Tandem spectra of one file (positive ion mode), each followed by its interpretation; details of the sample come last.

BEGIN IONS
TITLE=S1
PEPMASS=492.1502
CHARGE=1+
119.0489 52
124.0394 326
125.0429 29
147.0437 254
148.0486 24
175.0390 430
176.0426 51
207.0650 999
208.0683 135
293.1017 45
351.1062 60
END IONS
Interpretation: Likely formula C23H25NO11 ([M+H]+, ion C23H26NO11+). Class: Cinnamic acids and derivatives. Eluted at 3.4 min.
Peaks: 351.1062 C17H19O8+; 293.1017 C15H17O6+; 207.0650 C11H11O4+; 175.0390 C10H7O3+; 147.0437 C9H7O2+; 124.0394 C6H6NO2+; 119.0489 C8H7O+
Candidates for C23H25NO11 [M+H]+, with the chance of each: 0.21 COc1cc(C=CC(=O)OCC2OC(OC(=O)c3cccnc3)C(O)C(O)C2O)cc(OC)c1O (in silico); 0.79 other

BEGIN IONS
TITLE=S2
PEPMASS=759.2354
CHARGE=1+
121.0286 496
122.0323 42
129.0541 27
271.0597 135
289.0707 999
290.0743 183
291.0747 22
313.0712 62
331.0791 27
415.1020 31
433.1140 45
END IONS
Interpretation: Likely formula C33H42O20 ([M+H]+, ion C33H43O20+). Class: Flavonoids. Eluted at 2.9 min.
Peaks: 433.1140 C21H21O10+; 313.0712 C17H13O6+; 289.0707 C15H13O6+; 271.0597 C15H11O5+; 121.0286 C7H5O2+

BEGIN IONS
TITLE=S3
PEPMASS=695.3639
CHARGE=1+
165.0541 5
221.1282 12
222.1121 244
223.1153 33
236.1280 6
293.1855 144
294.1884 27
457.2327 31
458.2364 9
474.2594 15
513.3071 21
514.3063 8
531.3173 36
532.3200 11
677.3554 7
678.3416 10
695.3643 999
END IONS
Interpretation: Likely formula C37H50N4O9 ([M+H]+, ion C37H51N4O9+). Class: Phenols. Eluted at 3.7 min.
Peaks: 695.3643 C37H51N4O9+ (precursor); 531.3173 C28H43N4O6+; 474.2594 C25H36N3O6+; 457.2327 C25H33N2O6+; 293.1855 C16H25N2O3+; 222.1121 C12H16NO3+; 221.1282 C12H17N2O2+
Candidates for C37H50N4O9 [M+H]+, with the chance of each: 0.19 NCCCN(CCCCN(CCCNC(=O)CCc1ccc(O)c(O)c1)C(=O)CCc1ccc(O)c(O)c1)C(=O)CCc1ccc(O)c(O)c1; 0.19 O=C(CCc1ccc(O)c(O)c1)NCCCNCCCCN(CCCNC(=O)CCc1ccc(O)c(O)c1)C(=O)CCc1ccc(O)c(O)c1 (in silico); 0.62 other

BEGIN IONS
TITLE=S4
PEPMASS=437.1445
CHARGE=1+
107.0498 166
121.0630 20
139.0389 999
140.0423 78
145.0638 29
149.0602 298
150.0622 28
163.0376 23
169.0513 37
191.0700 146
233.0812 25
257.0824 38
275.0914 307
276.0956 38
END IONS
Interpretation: [M+H]+ of C21H24O10; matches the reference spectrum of OCC1OC(Oc2cc(O)c3c(c2)OC(c2ccc(O)cc2)C(O)C3)C(O)C(O)C1O. A positional isomer or stereoisomer could give the same spectrum. Compound class: Phenylpropanoids and polyketides > Flavonoids. Eluted at 2.9 min.
Peaks: 275.0914 C15H15O5+; 233.0812 C13H13O4+; 191.0700 C11H11O3+; 149.0602 C9H9O2+; 145.0638 C10H9O+; 139.0389 C7H7O3+; 107.0498 C7H7O+

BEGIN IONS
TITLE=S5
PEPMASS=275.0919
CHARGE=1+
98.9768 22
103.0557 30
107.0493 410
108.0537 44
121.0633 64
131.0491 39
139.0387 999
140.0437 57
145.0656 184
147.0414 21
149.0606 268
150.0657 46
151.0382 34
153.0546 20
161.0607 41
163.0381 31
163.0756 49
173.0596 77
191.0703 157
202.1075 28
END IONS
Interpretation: [M+H]+ of Afzelechin (C15H14O5); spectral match. Oc1ccc(C2Oc3cc(O)cc(O)c3CC2O)cc1. Class: Phenylpropanoids and polyketides > Flavonoids. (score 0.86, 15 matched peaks) Co-elutes with S4, which gives this ion as a fragment: possibly formed in the source. Eluted at 2.9 min.
Peaks: 191.0703 C11H11O3+; 173.0596 C11H9O2+; 163.0756 C10H11O2+; 163.0381 C9H7O3+; 161.0607 C10H9O2+; 153.0546 C8H9O3+; 149.0606 C9H9O2+; 145.0656 C10H9O+; 139.0387 C7H7O3+; 131.0491 C9H7O+; 107.0493 C7H7O+ hydroxybenzyl

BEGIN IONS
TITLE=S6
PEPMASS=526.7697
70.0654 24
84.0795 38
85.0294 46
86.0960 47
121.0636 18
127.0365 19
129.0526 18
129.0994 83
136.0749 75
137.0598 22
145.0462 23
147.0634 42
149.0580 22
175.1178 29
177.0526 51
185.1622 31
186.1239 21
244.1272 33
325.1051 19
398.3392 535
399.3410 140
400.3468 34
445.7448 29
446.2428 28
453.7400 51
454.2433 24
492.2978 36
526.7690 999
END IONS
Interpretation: Not annotated. Eluted at 4.4 min.

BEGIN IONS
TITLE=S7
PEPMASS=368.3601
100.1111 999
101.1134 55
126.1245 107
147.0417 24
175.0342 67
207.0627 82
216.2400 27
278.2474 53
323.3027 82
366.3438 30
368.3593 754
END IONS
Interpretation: No confident match or formula. Eluted at 4.2 min.

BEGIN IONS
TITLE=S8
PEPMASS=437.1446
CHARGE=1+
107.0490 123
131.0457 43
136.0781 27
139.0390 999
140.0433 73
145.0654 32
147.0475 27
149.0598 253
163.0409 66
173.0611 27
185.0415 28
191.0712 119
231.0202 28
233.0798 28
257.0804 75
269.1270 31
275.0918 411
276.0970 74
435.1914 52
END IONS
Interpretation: Level 2: C21H24O10 | [M+H]+ | OCC1OC(Oc2cc(O)c3c(c2)OC(c2ccc(O)cc2)C(O)C3)C(O)C(O)C1O A positional isomer or stereoisomer could give the same spectrum. Belongs to Phenylpropanoids and polyketides > Flavonoids. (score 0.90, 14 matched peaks). Eluted at 3.0 min.
Peaks: 275.0918 C15H15O5+; 257.0804 C15H13O4+; 191.0712 C11H11O3+; 149.0598 C9H9O2+; 145.0654 C10H9O+; 139.0390 C7H7O3+; 107.0490 C7H7O+

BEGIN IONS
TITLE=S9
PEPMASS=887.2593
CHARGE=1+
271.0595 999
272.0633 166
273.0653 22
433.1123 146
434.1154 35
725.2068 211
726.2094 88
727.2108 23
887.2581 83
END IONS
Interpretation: Likely formula C42H47O21 ([M]+, ion C42H47O21+). Eluted at 3.7 min.
Peaks: 887.2581 C42H47O21+ (precursor); 725.2068 C36H37O16+; 433.1123 C21H21O10+; 271.0595 C15H11O5+
Candidates for C42H47O21 [M]+, with the chance of each: 0.46 Pelargonidin 3-(4'''-p-coumarylrutinoside)-5-glucoside, CC1OC(OCC2OC(Oc3cc4c(OC5OC(CO)C(O)C(O)C5O)cc(O)cc4[o+]c3-c3ccc(O)cc3)C(O)C(O)C2O)C(O)C(O)C1OC(=O)C=Cc1ccc(O)cc1; 0.54 other

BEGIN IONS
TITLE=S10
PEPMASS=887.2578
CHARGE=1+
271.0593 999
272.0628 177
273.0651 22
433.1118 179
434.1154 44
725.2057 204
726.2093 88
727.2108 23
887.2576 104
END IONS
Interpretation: Likely formula C42H47O21 ([M]+, ion C42H47O21+). Eluted at 3.8 min.
Peaks: 887.2576 C42H47O21+ (precursor); 725.2057 C36H37O16+; 433.1118 C21H21O10+; 271.0593 C15H11O5+
Candidates for C42H47O21 [M]+, with the chance of each: 0.46 Pelargonidin 3-(4'''-p-coumarylrutinoside)-5-glucoside, CC1OC(OCC2OC(Oc3cc4c(OC5OC(CO)C(O)C(O)C5O)cc(O)cc4[o+]c3-c3ccc(O)cc3)C(O)C(O)C2O)C(O)C(O)C1OC(=O)C=Cc1ccc(O)cc1; 0.54 other

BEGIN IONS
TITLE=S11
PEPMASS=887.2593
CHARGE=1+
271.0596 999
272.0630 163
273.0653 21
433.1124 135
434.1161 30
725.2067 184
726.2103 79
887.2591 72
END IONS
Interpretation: Likely formula C42H47O21 ([M]+, ion C42H47O21+). Eluted at 3.7 min.
Peaks: 887.2591 C42H47O21+ (precursor); 725.2067 C36H37O16+; 433.1124 C21H21O10+; 271.0596 C15H11O5+
Candidates for C42H47O21 [M]+, with the chance of each: 0.46 Pelargonidin 3-(4'''-p-coumarylrutinoside)-5-glucoside, CC1OC(OCC2OC(Oc3cc4c(OC5OC(CO)C(O)C(O)C5O)cc(O)cc4[o+]c3-c3ccc(O)cc3)C(O)C(O)C2O)C(O)C(O)C1OC(=O)C=Cc1ccc(O)cc1; 0.54 other

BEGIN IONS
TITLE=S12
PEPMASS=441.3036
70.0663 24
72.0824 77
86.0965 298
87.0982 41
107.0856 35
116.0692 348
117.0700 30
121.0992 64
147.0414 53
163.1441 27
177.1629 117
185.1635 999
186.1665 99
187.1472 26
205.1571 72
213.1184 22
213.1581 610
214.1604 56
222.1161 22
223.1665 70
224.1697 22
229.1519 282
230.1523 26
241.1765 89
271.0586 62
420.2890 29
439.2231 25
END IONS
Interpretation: Unknown. Eluted at 4.0 min.

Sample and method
Source given for the study: food metagenome
MS platform: maXis
Preparation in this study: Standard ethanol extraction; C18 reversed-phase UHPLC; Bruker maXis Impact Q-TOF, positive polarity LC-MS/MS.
Extract: ethanol
Method: C18 RP-UHPLC, positive mode, maXis Impact
Dataset: GFOP - Food - Plate12 fruit vegetable
Keywords: Global FoodOmics, food, fruit, vegetable, GFOP, metabolome
Repository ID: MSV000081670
